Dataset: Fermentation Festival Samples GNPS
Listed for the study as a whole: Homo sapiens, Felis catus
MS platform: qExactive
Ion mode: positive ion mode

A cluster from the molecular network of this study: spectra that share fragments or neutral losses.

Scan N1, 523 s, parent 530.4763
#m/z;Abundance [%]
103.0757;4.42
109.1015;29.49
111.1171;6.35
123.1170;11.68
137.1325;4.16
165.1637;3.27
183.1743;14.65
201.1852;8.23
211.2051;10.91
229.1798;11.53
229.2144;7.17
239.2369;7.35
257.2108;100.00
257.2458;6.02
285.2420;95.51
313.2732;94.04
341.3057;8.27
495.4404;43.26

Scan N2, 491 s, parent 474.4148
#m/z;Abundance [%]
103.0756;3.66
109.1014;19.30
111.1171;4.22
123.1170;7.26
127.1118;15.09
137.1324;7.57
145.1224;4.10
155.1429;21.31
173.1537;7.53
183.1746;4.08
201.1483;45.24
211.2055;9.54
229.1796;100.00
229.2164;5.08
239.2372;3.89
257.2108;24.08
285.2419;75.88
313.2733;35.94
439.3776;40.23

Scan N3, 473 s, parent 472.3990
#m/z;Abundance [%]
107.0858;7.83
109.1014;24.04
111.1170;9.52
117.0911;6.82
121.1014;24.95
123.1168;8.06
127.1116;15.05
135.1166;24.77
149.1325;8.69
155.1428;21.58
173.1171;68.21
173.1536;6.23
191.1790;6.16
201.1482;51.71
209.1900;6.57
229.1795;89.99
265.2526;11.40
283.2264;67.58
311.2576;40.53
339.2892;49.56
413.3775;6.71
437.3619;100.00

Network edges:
N2 to N1: +56.0614, +C4H8
N3 to N2: +2.0158, +H2

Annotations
N2: Assigned ions: 285.2419 C17H33O3+, 229.1796 C13H25O3+, 201.1483 C11H21O3+. Fragments are those of a diacylglycerol. Mass fits DG 24:0, C27H52O5, as [M+NH4]+.
N1: [M+NH4]+ of DG 28:0, C31H60O5 (rule-based lipid annotation).
N3: Lipid: DG 24:1 (C27H50O5, [M+NH4]+).
